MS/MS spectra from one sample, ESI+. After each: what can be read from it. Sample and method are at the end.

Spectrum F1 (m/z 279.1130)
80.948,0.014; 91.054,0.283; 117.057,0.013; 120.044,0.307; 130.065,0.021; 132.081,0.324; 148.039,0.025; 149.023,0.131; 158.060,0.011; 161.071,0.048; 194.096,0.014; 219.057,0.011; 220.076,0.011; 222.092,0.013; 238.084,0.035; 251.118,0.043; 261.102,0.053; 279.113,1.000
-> C17H14N2O2, seen as [M+H]+. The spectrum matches 3-benzylidene-4-methyl-1H-1,4-benzodiazepine-2,5-dione, CN1C(=O)c2ccccc2N=C(O)C1=Cc1ccccc1 (MSI level 2). Belongs to Organoheterocyclic compounds > Benzodiazepines. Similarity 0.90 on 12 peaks. tR 5.1 min.
Peak assignments: 279.113 = C17H15N2O2+ (precursor); 261.102 = C17H13N2O+ (loss of H2O); 251.118 = C16H15N2O+ (loss of CO); 220.076 = C15H10NO+ (loss of C2H5NO); 194.096 = C14H12N+ (loss of C3H3NO2); 161.071 = C9H9N2O+; 158.060 = C10H8NO+; 148.039 = C8H6NO2+; 132.081 = C9H10N+; 130.065 = C9H8N+; 120.044 = C7H6NO+; 91.054 = C7H7+ benzyl/tropylium

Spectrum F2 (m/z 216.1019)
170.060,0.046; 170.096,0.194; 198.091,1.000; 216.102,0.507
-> Likely formula C13H13NO2 ([M+H]+, ion C13H14NO2+). (p = 0.99). tR 5.1 min.
Peak assignments: 216.102 = C13H14NO2+ (precursor); 198.091 = C13H12NO+ (loss of H2O); 170.096 = C12H12N+ (loss of CH2O2); 170.060 = C11H8NO+ (loss of C2H6O)

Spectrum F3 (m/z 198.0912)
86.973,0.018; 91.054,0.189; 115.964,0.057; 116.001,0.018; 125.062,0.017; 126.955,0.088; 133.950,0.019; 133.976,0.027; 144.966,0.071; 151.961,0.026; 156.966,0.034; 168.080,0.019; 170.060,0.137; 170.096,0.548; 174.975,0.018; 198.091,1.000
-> The ion is C13H12NO+. (p = 0.99). tR 5.1 min.
Peak assignments: 198.091 = C13H12NO+ (precursor); 170.096 = C12H12N+ (loss of CO); 170.060 = C11H8NO+ (loss of C2H4); 91.054 = C7H7+

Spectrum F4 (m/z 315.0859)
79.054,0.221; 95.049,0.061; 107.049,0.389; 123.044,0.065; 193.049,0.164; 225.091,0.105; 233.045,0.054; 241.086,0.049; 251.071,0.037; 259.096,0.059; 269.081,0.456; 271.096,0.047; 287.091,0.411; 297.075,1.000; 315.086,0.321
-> The ion is C17H15O6+. (p = 1.00). tR 5.1 min.
Peak assignments: 315.086 = C17H15O6+ (precursor); 297.075 = C17H13O5+ (loss of H2O); 287.091 = C16H15O5+ (loss of CO); 271.096 = C16H15O4+ (loss of CO2); 269.081 = C16H13O4+ (loss of CH2O2); 259.096 = C15H15O4+ (loss of C2O2); 241.086 = C15H13O3+ (loss of C2H2O3); 233.045 = C12H9O5+ (loss of C5H6O); 225.091 = C15H13O2+ (loss of C2H2O4); 193.049 = C10H9O4+; 123.044 = C7H7O2+; 107.049 = C7H7O+; 95.049 = C6H7O+; 79.054 = C6H7+

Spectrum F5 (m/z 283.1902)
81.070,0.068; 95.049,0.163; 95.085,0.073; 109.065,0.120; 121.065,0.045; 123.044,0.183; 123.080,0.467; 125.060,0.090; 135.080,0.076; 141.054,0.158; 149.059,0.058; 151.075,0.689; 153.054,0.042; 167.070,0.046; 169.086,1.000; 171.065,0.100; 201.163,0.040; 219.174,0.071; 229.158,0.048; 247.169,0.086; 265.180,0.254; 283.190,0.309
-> The ion is C16H27O4+. (p = 1.00). tR 5.1 min.
Peak assignments: 283.190 = C16H27O4+ (precursor); 265.180 = C16H25O3+ (loss of H2O); 247.169 = C16H23O2+ (loss of 2 H2O); 229.158 = C16H21O+ (loss of 3 H2O); 219.174 = C15H23O+ (loss of CH2O2 + H2O); 201.163 = C15H21+ (loss of CH6O4); 171.065 = C8H11O4+; 169.086 = C9H13O3+; 167.070 = C9H11O3+; 153.054 = C8H9O3+; 151.075 = C9H11O2+; 149.059 = C9H9O2+; 141.054 = C7H9O3+; 135.080 = C9H11O+; 125.060 = C7H9O2+; 123.080 = C8H11O+; 123.044 = C7H7O2+; 121.065 = C8H9O+; 109.065 = C7H9O+; 95.085 = C7H11+; 95.049 = C6H7O+; 81.070 = C6H9+

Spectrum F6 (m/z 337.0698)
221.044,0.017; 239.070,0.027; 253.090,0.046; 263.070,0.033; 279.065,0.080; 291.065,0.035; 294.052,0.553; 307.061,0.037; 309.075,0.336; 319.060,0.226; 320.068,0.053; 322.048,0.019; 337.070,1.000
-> The ion is C19H13O6+. (p = 1.00). tR 5.2 min.
Peak assignments: 337.070 = C19H13O6+ (precursor); 319.060 = C19H11O5+ (loss of H2O); 309.075 = C18H13O5+ (loss of CO); 307.061 = C18H11O5+ (loss of CH2O); 294.052 = C17H10O5+•; 291.065 = C18H11O4+ (loss of CH2O2); 279.065 = C17H11O4+ (loss of C2H2O2); 263.070 = C17H11O3+ (loss of C2H2O3); 239.070 = C15H11O3+ (loss of C4H2O3)

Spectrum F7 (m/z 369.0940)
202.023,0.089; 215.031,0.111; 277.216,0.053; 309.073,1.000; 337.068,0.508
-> Likely formula C18H18O7 ([M+Na]+, ion C18H18NaO7+). (p = 0.95). tR 5.2 min.
Peak assignments: 337.068 = C17H14NaO6+ (loss of CH4O); 309.073 = C16H14NaO5+ (loss of C2H4O2); 215.031 = C10H8NaO4+
Candidates for C18H18O7 [M+Na]+, with the chance of each: COCc1c(O)cc(C)cc1Oc1c(C)c2c(c(O)c1O)C(=O)OC2 (16%); not listed (84%)

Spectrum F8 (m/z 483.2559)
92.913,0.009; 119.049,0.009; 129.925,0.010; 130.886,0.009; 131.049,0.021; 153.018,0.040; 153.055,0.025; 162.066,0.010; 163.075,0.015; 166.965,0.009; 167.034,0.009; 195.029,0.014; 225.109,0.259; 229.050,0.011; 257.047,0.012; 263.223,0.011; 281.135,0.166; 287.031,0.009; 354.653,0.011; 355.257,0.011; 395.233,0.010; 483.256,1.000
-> Likely formula C23H40O9 ([M+Na]+, ion C23H40NaO9+). (p = 0.95). tR 5.3 min.
Peak assignments: 483.256 = C23H40NaO9+ (precursor); 281.135 = C13H22NaO5+; 229.050 = C13H9O4+; 225.109 = C10H18NaO4+; 195.029 = C9H7O5+; 163.075 = C10H11O2+; 153.055 = C8H9O3+; 153.018 = C7H5O4+; 131.049 = C9H7O+

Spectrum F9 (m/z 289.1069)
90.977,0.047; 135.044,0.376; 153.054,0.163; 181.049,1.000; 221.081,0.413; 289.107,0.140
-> The ion is C16H17O5+. (p = 0.99). tR 5.3 min.
Peak assignments: 289.107 = C16H17O5+ (precursor); 221.081 = C12H13O4+ (loss of C4H4O); 181.049 = C9H9O4+; 153.054 = C8H9O3+; 135.044 = C8H7O2+
Candidates for C16H16O5 [M+H]+, with the chance of each: COc1cc2c(cc1OC)C(=O)CC(C)(c1ccco1)O2 (in silico) (14%); not listed (86%)

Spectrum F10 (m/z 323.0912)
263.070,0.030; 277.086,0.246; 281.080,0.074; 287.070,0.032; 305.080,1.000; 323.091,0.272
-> C19H14O5, seen as [M+H]+. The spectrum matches Tetrangomycin, CC1(O)CC(=O)c2c(ccc3c2C(=O)c2cccc(O)c2C3=O)C1 (MSI level 2). tR 5.3 min.
Peak assignments: 323.091 = C19H15O5+ (precursor); 305.080 = C19H13O4+ (loss of H2O); 287.070 = C19H11O3+ (loss of 2 H2O); 281.080 = C17H13O4+ (loss of C2H2O); 277.086 = C18H13O3+ (loss of CH2O2); 263.070 = C17H11O3+ (loss of C2H4O2)

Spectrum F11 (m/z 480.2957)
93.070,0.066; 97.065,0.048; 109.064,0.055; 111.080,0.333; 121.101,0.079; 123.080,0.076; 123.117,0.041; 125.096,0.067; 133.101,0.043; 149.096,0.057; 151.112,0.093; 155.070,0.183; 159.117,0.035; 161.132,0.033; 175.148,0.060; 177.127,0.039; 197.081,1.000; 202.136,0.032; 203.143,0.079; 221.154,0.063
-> Level 3: related to the [M+NH4]+ ion of Verrucosidinol, COc1c(C)c(C(C)(O)C(O)C(C)=CC(C)=CC2(C)OC(C)C3(C)OC23)oc(=O)c1C, with +C2H4 (+28.0313 Da). So [M+NH4]+ of C26H38O7. The scaffold is a hypothesis. tR 5.3 min.
Peak assignments: 221.154 = C14H21O2+; 203.143 = C14H19O+; 197.081 = C10H13O4+; 177.127 = C12H17O+; 175.148 = C13H19+; 161.132 = C12H17+; 159.117 = C12H15+; 155.070 = C8H11O3+; 151.112 = C10H15O+; 149.096 = C10H13O+; 133.101 = C10H13+; 125.096 = C8H13O+; 123.117 = C9H15+; 123.080 = C8H11O+; 121.101 = C9H13+; 111.080 = C7H11O+; 109.064 = C7H9O+; 97.065 = C6H9O+; 93.070 = C7H9+

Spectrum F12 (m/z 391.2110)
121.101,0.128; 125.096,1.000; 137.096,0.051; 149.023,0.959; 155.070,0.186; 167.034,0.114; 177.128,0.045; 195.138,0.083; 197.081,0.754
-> The ion is C22H31O6+. (p = 0.99). tR 5.3 min.
Peak assignments: 197.081 = C10H13O4+; 195.138 = C12H19O2+; 177.128 = C12H17O+; 167.034 = C8H7O4+; 155.070 = C8H11O3+; 149.023 = C8H5O3+; 137.096 = C9H13O+; 125.096 = C8H13O+; 121.101 = C9H13+

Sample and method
Mass spectrometer: Q Exactive
Material: NIH natural product standard mixture
Treatment: post-column water (control)
Project: IIN - NIH Natural Products Post-Column Salt-Addition
